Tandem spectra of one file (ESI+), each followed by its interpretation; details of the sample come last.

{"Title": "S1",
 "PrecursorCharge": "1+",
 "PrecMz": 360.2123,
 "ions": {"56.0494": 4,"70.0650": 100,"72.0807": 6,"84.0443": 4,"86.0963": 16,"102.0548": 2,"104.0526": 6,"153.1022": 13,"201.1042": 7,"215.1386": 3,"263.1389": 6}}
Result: C16H30N3O6+; most likely C16H29N3O6 as [M+H]+. No structure assigned. Observed at 2.7 min. Collision energy 50.
Annotated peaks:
- 56.0494 C3H6N+
- 70.0650 C4H8N+
- 72.0807 C4H10N+
- 84.0443 C4H6NO+
- 86.0963 C5H12N+
- 153.1022 C8H13N2O+
- 263.1389 C14H19N2O3+ (loss of C2H11NO3)

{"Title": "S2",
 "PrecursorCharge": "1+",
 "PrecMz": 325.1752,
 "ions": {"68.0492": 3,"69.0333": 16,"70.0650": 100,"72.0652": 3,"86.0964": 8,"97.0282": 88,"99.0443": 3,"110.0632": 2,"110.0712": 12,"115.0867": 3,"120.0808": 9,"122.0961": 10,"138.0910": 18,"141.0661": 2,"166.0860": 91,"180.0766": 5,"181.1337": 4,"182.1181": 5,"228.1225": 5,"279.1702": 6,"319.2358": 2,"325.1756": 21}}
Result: C16H25N2O5+; most likely C16H24N2O5 as [M+H]+. No structure assigned. Observed at 2.7 min. Collision energy 50.
Annotated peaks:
- 69.0333 C4H5O+
- 70.0650 C4H8N+
- 86.0964 C5H12N+
- 97.0282 C5H5O2+
- 120.0808 C8H10N+
- 122.0961 C8H12N+
- 138.0910 C8H12NO+ (loss of C8H13NO4)
- 166.0860 C9H12NO2+ (loss of C7H13NO3)
- 182.1181 C10H16NO2+ (loss of C6H9NO3)
- 228.1225 C11H18NO4+ (loss of C5H7NO)
- 279.1702 C15H23N2O3+ (loss of CH2O2)
- 325.1756 C16H25N2O5+ precursor

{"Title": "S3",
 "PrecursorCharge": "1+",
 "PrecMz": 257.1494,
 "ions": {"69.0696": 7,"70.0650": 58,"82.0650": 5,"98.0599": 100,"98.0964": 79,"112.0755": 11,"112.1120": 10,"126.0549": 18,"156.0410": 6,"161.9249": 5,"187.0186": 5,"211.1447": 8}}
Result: Composition C12H21N2O4+; not identified further. Likely class: Carboxylic acids and derivatives. Observed at 2.7 min. Collision energy 50.
Candidates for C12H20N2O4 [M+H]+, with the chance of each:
- CCC(C)C(NC(=O)C1CCCN1C=O)C(=O)O (in silico), p=6%
- CC(C)CC(NC(=O)C1CCCN1C=O)C(=O)O (in silico), p=4%
- something else, p=90%
Annotated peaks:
- 69.0696 C5H9+ (loss of C7H12N2O4)
- 70.0650 C4H8N+ (loss of C8H13NO4)
- 82.0650 C5H8N+ (loss of C7H13NO4)
- 98.0599 C5H8NO+ (loss of C7H13NO3)
- 98.0964 C6H12N+ (loss of C6H9NO4)
- 112.0755 C6H10NO+ (loss of C6H11NO3)
- 112.1120 C7H14N+ (loss of C5H7NO4)
- 126.0549 C6H8NO2+ (loss of C6H13NO2)
- 211.1447 C11H19N2O2+ (loss of CH2O2)

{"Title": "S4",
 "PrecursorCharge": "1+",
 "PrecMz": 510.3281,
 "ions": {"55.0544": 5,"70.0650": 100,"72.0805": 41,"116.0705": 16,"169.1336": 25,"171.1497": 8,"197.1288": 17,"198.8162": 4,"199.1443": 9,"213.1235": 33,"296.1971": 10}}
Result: C25H44N5O6+; most likely C25H43N5O6 as [M+H]+. No structure assigned. Likely class: Polypeptides. Observed at 2.7 min. Collision energy 50.
Candidates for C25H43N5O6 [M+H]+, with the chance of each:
- CC(C)C(N)C(=O)NC(C(=O)NC(C(=O)N1CCCC1C(=O)N1CCCC1C(=O)O)C(C)C)C(C)C, p=53%
- something else, p=47%
Annotated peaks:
- 55.0544 C4H7+
- 70.0650 C4H8N+
- 72.0805 C4H10N+
- 116.0705 C5H10NO2+
- 169.1336 C9H17N2O+
- 171.1497 C9H19N2O+
- 197.1288 C10H17N2O2+
- 199.1443 C10H19N2O2+
- 213.1235 C10H17N2O3+
- 296.1971 C15H26N3O3+

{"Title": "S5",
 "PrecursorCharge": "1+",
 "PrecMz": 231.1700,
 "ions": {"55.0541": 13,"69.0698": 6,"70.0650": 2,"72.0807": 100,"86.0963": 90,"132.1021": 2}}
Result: ValylIsoleucine, C11H22N2O3, [M+H]+, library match (level 2). SMILES CCC(C)C(NC(=O)C(N)C(C)C)C(=O)O The isomer Leucylvaline (CC(C)CC(N)C(=O)NC(C(=O)O)C(C)C) fits about as well. (Organic acids and derivatives > Carboxylic acids and derivatives). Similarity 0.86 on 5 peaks. Observed at 2.7 min. Collision energy 50.
Annotated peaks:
- 55.0541 C4H7+ (loss of C7H16N2O3)
- 70.0650 C4H8N+ (loss of C7H15NO3)
- 72.0807 C4H10N+ (loss of C7H13NO3)
- 86.0963 C5H12N+ (loss of C6H11NO3)
- 132.1021 C6H14NO2+ (loss of C5H9NO)

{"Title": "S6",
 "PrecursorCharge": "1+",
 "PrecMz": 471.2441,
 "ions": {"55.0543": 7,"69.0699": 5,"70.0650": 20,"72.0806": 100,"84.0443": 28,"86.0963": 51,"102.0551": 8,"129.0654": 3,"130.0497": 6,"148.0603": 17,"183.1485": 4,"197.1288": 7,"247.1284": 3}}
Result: Composition C21H35N4O8+; not identified further. Observed at 2.7 min. Collision energy 50.
Annotated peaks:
- 55.0543 C4H7+
- 69.0699 C5H9+
- 70.0650 C4H8N+
- 72.0806 C4H10N+
- 84.0443 C4H6NO+
- 86.0963 C5H12N+
- 102.0551 C4H8NO2+
- 130.0497 C5H8NO3+
- 148.0603 C5H10NO4+
- 197.1288 C10H17N2O2+

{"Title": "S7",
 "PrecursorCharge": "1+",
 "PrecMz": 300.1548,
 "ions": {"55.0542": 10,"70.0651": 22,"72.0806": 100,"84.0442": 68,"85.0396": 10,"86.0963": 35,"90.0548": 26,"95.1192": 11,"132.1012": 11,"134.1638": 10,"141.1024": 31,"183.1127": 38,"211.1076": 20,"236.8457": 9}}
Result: C13H22N3O5+; most likely C13H21N3O5 as [M+H]+. No structure assigned. Observed at 2.7 min. Collision energy 50.
Candidates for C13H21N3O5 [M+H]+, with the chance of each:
- CC(NC(=O)C(NC(=O)C1CCC(=O)N1)C(C)C)C(=O)O (in silico), p=16%
- CC(NC(=O)C1CCC(=O)N1)C(=O)NC(C(=O)O)C(C)C (in silico), p=3%
- something else, p=81%
Annotated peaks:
- 55.0542 C4H7+
- 70.0651 C4H8N+
- 72.0806 C4H10N+
- 84.0442 C4H6NO+
- 85.0396 C3H5N2O+
- 86.0963 C5H12N+
- 90.0548 C3H8NO2+
- 132.1012 C6H14NO2+ (loss of C7H8N2O3)
- 141.1024 C7H13N2O+ (loss of C6H9NO4)
- 183.1127 C9H15N2O2+ (loss of C4H7NO3)
- 211.1076 C10H15N2O3+ (loss of C3H7NO2)

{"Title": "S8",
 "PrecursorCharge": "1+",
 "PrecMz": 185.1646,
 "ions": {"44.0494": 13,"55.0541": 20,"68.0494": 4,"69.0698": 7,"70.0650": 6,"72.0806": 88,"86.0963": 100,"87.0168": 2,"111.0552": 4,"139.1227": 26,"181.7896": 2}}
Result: Composition C10H21N2O+; not identified further. Likely class: Carboxylic acids and derivatives. Observed at 2.7 min. Collision energy 50.
Annotated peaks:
- 44.0494 C2H6N+ (loss of C8H15NO)
- 55.0541 C4H7+ (loss of C6H14N2O)
- 68.0494 C4H6N+ (loss of C6H15NO)
- 69.0698 C5H9+ (loss of C5H12N2O)
- 70.0650 C4H8N+ (loss of C6H13NO)
- 72.0806 C4H10N+ (loss of C6H11NO)
- 86.0963 C5H12N+ (loss of C5H9NO)
- 139.1227 C8H15N2+ (loss of C2H6O)

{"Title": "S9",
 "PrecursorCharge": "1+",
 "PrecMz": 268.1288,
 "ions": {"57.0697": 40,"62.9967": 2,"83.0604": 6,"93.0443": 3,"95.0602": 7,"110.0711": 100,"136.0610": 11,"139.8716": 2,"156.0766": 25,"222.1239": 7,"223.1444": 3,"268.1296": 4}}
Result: C12H18N3O4+; most likely C12H17N3O4 as [M+H]+. No structure assigned. Likely class: Carboxylic acids and derivatives. Observed at 2.7 min. Collision energy 50.
Annotated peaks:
- 57.0697 C4H9+
- 83.0604 C4H7N2+ (loss of C8H11NO4)
- 95.0602 C5H7N2+ (loss of C7H11NO4)
- 110.0711 C5H8N3+ (loss of C7H10O4)
- 136.0610 C4H10NO4+ (loss of C8H8N2)
- 156.0766 C6H10N3O2+ (loss of C6H8O2)
- 222.1239 C11H16N3O2+ (loss of CH2O2)
- 268.1296 C12H18N3O4+ precursor

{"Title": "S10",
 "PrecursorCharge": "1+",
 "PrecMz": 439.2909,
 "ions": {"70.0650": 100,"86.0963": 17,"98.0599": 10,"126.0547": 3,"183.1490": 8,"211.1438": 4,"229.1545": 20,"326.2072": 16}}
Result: C22H39N4O5+; most likely C22H38N4O5 as [M+H]+. No structure assigned. Likely class: Polypeptides. Observed at 2.7 min. Collision energy 50.
Candidates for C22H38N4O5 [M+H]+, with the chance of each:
- CC(C)CC(N)C(=O)N1CCCC1C(=O)N1CCCC1C(=O)NC(CC(C)C)C(=O)O, p=4%
- CCC(C)C(NC(=O)C1CCCN1C(=O)C1CCCN1C(=O)C(N)CC(C)C)C(=O)O (in silico), p=4%
- CCC(C)C(N)C(=O)N1CCCC1C(=O)N1CCCC1C(=O)NC(C(=O)O)C(C)CC (in silico), p=3%
- CCC(C)C(N)C(=O)N1CCCC1C(=O)N1CCCC1C(=O)NC(CC(C)C)C(=O)O (in silico), p=3%
- something else, p=86%
Annotated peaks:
- 70.0650 C4H8N+
- 86.0963 C5H12N+
- 98.0599 C5H8NO+
- 183.1490 C10H19N2O+
- 229.1545 C11H21N2O3+
- 326.2072 C16H28N3O4+ (loss of C6H11NO)

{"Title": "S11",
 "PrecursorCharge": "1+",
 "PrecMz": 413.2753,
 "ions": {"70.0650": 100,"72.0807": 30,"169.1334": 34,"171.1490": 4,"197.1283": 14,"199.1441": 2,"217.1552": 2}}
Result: C20H37N4O5+; most likely C20H36N4O5 as [M+H]+. No structure assigned. Likely class: Polypeptides. Observed at 2.7 min. Collision energy 50.
Candidates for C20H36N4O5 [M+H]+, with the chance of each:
- CC(C)C(NC(=O)C(NC(=O)C(NC(=O)C1CCCN1)C(C)C)C(C)C)C(=O)O (in silico), p=20%
- something else, p=80%
Annotated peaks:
- 70.0650 C4H8N+
- 72.0807 C4H10N+
- 169.1334 C9H17N2O+
- 197.1283 C10H17N2O2+

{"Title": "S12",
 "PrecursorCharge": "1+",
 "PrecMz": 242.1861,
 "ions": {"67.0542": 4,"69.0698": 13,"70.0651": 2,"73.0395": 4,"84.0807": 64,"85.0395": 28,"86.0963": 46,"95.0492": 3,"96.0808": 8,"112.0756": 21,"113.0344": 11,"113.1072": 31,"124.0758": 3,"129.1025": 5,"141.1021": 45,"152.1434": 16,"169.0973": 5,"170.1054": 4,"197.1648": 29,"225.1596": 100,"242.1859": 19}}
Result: C12H24N3O2+; most likely C12H23N3O2 as [M+H]+. No structure assigned. Observed at 2.7 min. Collision energy 50.
Candidates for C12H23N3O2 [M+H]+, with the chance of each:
- 3-(4-aminobutyl)-6-(2-methylpropyl)piperazine-2,5-dione, CC(C)CC1NC(=O)C(CCCCN)NC1=O, p=34%
- 3-(4-aminobutyl)-6-[(2S)-butan-2-yl]piperazine-2,5-dione, CCC(C)C1NC(=O)C(CCCCN)NC1=O (in silico), p=12%
- something else, p=54%
Annotated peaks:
- 67.0542 C5H7+ (loss of C7H17N3O2)
- 69.0698 C5H9+ (loss of C7H15N3O2)
- 73.0395 C2H5N2O+ (loss of C10H19NO)
- 84.0807 C5H10N+ (loss of C7H14N2O2)
- 85.0395 C3H5N2O+ (loss of C9H19NO)
- 86.0963 C5H12N+ (loss of C7H12N2O2)
- 96.0808 C6H10N+ (loss of C6H14N2O2)
- 112.0756 C6H10NO+ (loss of C6H14N2O)
- 113.0344 C4H5N2O2+ (loss of C8H19N)
- 113.1072 C6H13N2+ (loss of C6H11NO2)
- 129.1025 C6H13N2O+ (loss of C6H11NO)
- 141.1021 C7H13N2O+ (loss of C5H11NO)
- 152.1434 C10H18N+ (loss of C2H6N2O2)
- 169.0973 C8H13N2O2+ (loss of C4H11N)
- 197.1648 C11H21N2O+ (loss of CH3NO)
- 225.1596 C12H21N2O2+ (loss of NH3)
- 242.1859 C12H24N3O2+ precursor

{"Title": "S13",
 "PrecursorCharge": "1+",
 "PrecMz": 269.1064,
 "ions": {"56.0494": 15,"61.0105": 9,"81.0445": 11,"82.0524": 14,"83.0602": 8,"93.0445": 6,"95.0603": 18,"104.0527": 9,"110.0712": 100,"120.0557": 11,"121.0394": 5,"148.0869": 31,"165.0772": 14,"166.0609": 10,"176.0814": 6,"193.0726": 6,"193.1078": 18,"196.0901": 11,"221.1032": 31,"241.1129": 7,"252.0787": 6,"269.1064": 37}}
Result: C11H17N4O2S+; most likely C11H16N4O2S as [M+H]+. No structure assigned. Likely class: Carboxylic acids and derivatives. Observed at 2.7 min. Collision energy 50.
Candidates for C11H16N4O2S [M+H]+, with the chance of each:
- CSCCC1NC(=O)C(Cc2cnc[nH]2)NC1=O (in silico), p=17%
- something else, p=83%
Annotated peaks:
- 56.0494 C3H6N+
- 61.0105 C2H5S+
- 81.0445 C4H5N2+ (loss of C7H12N2O2S)
- 83.0602 C4H7N2+ (loss of C7H10N2O2S)
- 93.0445 C5H5N2+ (loss of C6H12N2O2S)
- 95.0603 C5H7N2+ (loss of C6H10N2O2S)
- 104.0527 C4H10NS+ (loss of C7H7N3O2)
- 110.0712 C5H8N3+ (loss of C6H9NO2S)
- 120.0557 C6H6N3+ (loss of C5H11NO2S)
- 121.0394 C6H5N2O+ (loss of C5H12N2OS)
- 148.0869 C8H10N3+ (loss of C3H7NO2S)
- 165.0772 C7H9N4O+ (loss of C4H8OS)
- 166.0609 C7H8N3O2+ (loss of C4H9NS)
- 176.0814 C9H10N3O+ (loss of C2H7NOS)
- 193.0726 C8H9N4O2+ (loss of C3H8S)
- 193.1078 C9H13N4O+ (loss of C2H4OS)
- 196.0901 C9H14N3S+ (loss of C2H3NO2)
- 221.1032 C10H13N4O2+ (loss of CH4S)
- 269.1064 C11H17N4O2S+ precursor

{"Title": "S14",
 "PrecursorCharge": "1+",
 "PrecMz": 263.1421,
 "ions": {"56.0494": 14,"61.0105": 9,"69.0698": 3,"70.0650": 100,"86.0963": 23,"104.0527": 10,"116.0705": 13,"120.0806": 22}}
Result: C11H23N2O3S+; most likely C11H22N2O3S as [M+H]+. No structure assigned. Likely class: Carboxylic acids and derivatives. Observed at 2.7 min. Collision energy 50.
Candidates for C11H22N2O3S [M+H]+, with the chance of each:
- methionylisoleucine, CCC(C)C(NC(=O)C(N)CCSC)C(=O)O, p=42%
- something else, p=58%
Annotated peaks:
- 56.0494 C3H6N+
- 61.0105 C2H5S+
- 70.0650 C4H8N+ (loss of C7H15NO3S)
- 86.0963 C5H12N+ (loss of C6H11NO3S)
- 104.0527 C4H10NS+ (loss of C7H13NO3)
- 116.0705 C5H10NO2+ (loss of C6H13NOS)
- 120.0806 C8H10N+ (loss of C3H13NO3S)

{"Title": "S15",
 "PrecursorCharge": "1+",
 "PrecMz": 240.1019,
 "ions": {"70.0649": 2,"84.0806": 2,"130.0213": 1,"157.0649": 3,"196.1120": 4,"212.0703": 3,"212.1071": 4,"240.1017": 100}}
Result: Ion formula probably C15H14NO2+. Observed at 2.7 min. Collision energy 50.
Annotated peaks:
- 70.0649 C4H8N+ (loss of C11H6O2)
- 157.0649 C11H9O+ (loss of C4H5NO)
- 196.1120 C14H14N+ (loss of CO2)
- 212.0703 C13H10NO2+ (loss of C2H4)
- 212.1071 C14H14NO+ (loss of CO)
- 240.1017 C15H14NO2+ precursor

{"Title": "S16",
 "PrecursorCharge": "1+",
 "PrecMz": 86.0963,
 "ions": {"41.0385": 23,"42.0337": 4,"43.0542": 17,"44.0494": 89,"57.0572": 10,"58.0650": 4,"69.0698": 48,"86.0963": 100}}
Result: Composition C5H12N+; not identified further. Possibly formed in the source. Observed at 2.7 min. Collision energy 50.
Annotated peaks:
- 41.0385 C3H5+ (loss of C2H7N)
- 42.0337 C2H4N+ (loss of C3H8)
- 43.0542 C3H7+ (loss of C2H5N)
- 44.0494 C2H6N+ (loss of C3H6)
- 58.0650 C3H8N+ (loss of C2H4)
- 69.0698 C5H9+ (loss of NH3)
- 86.0963 C5H12N+ precursor

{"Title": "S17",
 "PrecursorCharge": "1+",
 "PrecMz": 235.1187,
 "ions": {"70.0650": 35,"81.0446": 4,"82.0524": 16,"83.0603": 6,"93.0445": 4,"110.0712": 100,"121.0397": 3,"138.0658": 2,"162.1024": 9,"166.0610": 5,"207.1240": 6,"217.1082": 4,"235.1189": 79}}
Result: Putatively Cyclo(his-pro) (C11H14N4O2, [M+H]+): O=C1NC(Cc2cnc[nH]2)C(=O)N2CCCC12. Observed at 2.7 min. Collision energy 50.
Annotated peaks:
- 70.0650 C4H8N+ (loss of C7H7N3O2)
- 81.0446 C4H5N2+ (loss of C7H10N2O2)
- 83.0603 C4H7N2+ (loss of C7H8N2O2)
- 93.0445 C5H5N2+ (loss of C6H10N2O2)
- 110.0712 C5H8N3+ (loss of C6H7NO2)
- 121.0397 C6H5N2O+ (loss of C5H10N2O)
- 138.0658 C6H8N3O+ (loss of C5H7NO)
- 162.1024 C9H12N3+ (loss of C2H3NO2)
- 166.0610 C7H8N3O2+ (loss of C4H7N)
- 207.1240 C10H15N4O+ (loss of CO)
- 217.1082 C11H13N4O+ (loss of H2O)
- 235.1189 C11H15N4O2+ precursor

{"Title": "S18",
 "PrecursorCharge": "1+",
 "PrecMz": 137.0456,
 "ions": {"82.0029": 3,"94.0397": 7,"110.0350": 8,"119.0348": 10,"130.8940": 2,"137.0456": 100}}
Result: C5H5N4O+; most likely C5H4N4O as [M+H]+. No structure assigned. Observed at 2.7 min. Collision energy 50.
Candidates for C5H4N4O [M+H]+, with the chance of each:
- Hypoxanthine, Oc1ncnc2nc[nH]c12, p=37%
- 3-hydroxyimidazo[4,5-d]pyridazine, On1cnc2cnncc21, p=8%
- Allopurinol, Oc1ncnc2n[nH]cc12, p=5%
- something else, p=50%
Annotated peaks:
- 94.0397 C4H4N3+ (loss of HNCO)
- 110.0350 C4H4N3O+ (loss of HCN)
- 119.0348 C5H3N4+ (loss of H2O)
- 137.0456 C5H5N4O+ precursor

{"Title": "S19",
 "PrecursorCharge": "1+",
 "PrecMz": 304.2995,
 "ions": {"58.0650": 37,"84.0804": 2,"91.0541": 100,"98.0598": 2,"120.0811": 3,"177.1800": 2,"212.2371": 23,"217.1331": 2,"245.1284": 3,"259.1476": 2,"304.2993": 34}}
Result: Composition C21H38N+; not identified further. Likely class: Benzene and substituted derivatives. Observed at 2.7 min. Collision energy 50.
Annotated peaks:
- 58.0650 C3H8N+
- 91.0541 C7H7+
- 212.2371 C14H30N+ (loss of C7H8)
- 304.2993 C21H38N+ precursor

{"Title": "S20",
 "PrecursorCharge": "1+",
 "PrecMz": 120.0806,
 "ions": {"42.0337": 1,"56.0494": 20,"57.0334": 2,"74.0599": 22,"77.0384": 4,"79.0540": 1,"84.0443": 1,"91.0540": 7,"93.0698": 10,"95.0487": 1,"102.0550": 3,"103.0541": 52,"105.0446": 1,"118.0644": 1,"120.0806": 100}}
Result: Composition C8H10N+; not identified further. Observed at 2.7 min. Collision energy 50.
Annotated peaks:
- 56.0494 C3H6N+ (loss of C5H4)
- 77.0384 C6H5+ (loss of C2H5N)
- 91.0540 C7H7+ (loss of CH3N)
- 93.0698 C7H9+ (loss of HCN)
- 103.0541 C8H7+ (loss of NH3)
- 120.0806 C8H10N+ precursor

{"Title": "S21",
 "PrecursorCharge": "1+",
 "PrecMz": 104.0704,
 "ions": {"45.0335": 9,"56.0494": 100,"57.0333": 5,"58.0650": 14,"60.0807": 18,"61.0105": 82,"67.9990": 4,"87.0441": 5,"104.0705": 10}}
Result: C4H10NO2+; most likely C4H9NO2 as [M+H]+. No structure assigned. Observed at 2.7 min. Collision energy 50.
Annotated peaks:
- 45.0335 C2H5O+ (loss of C2H5NO)
- 56.0494 C3H6N+ (loss of CH4O2)
- 57.0333 C3H5O+ (loss of CH5NO)
- 58.0650 C3H8N+ (loss of CH2O2)
- 60.0807 C3H10N+ (loss of CO2)
- 87.0441 C4H7O2+ (loss of NH3)
- 104.0705 C4H10NO2+ precursor

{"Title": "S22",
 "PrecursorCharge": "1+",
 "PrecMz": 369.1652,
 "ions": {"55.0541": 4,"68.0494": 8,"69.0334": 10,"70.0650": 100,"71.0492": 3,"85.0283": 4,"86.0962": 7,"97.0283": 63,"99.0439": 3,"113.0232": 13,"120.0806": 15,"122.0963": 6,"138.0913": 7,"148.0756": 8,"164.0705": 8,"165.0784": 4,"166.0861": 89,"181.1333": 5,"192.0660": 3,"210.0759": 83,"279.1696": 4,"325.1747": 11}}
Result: C17H25N2O7+; most likely C17H24N2O7 as [M+H]+. No structure assigned. Likely class: Carboxylic acids and derivatives. Observed at 2.7 min. Collision energy 50.
Annotated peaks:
- 68.0494 C4H6N+
- 69.0334 C4H5O+
- 70.0650 C4H8N+
- 85.0283 C4H5O2+
- 86.0962 C5H12N+
- 97.0283 C5H5O2+
- 113.0232 C5H5O3+
- 120.0806 C8H10N+
- 122.0963 C8H12N+
- 138.0913 C8H12NO+
- 148.0756 C9H10NO+
- 164.0705 C9H10NO2+
- 166.0861 C9H12NO2+
- 181.1333 C10H17N2O+ (loss of C7H8O6)
- 210.0759 C10H12NO4+ (loss of C7H13NO3)
- 325.1747 C16H25N2O5+ (loss of CO2)

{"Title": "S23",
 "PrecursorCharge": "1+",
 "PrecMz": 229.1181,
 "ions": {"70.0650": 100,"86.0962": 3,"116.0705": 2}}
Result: C10H17N2O4+; most likely C10H16N2O4 as [M+H]+. No structure assigned. Likely class: Carboxylic acids and derivatives. Observed at 2.8 min. Collision energy 50.
Annotated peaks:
- 70.0650 C4H8N+ (loss of C6H9NO4)

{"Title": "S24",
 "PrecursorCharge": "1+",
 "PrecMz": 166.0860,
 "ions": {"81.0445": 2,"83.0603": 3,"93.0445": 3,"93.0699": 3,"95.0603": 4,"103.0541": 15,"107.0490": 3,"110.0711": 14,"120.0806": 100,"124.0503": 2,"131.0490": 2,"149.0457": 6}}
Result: Composition C9H12NO2+; not identified further. Likely class: Carboxylic acids and derivatives. Possibly formed in the source. Observed at 2.8 min. Collision energy 50.
Annotated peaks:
- 103.0541 C8H7+ (loss of CH5NO2)
- 120.0806 C8H10N+ (loss of CH2O2)

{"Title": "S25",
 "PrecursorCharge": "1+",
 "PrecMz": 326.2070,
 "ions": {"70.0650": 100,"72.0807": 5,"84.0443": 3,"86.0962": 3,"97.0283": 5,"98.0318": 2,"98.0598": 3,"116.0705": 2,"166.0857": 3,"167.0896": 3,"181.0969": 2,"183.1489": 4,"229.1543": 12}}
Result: Composition C16H28N3O4+; not identified further. Observed at 2.8 min. Collision energy 50.
Annotated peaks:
- 70.0650 C4H8N+
- 72.0807 C4H10N+
- 97.0283 C5H5O2+
- 183.1489 C10H19N2O+ (loss of C6H9NO3)
- 229.1543 C11H21N2O3+ (loss of C5H7NO)

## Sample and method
Source: Escherichia coli
Mass spectrometer: Thermo Orbitrap Exploris 240
Strain: clinical isolate
Material: culture supernatant
Dose: 4x MIC
Time: 4 h
Study: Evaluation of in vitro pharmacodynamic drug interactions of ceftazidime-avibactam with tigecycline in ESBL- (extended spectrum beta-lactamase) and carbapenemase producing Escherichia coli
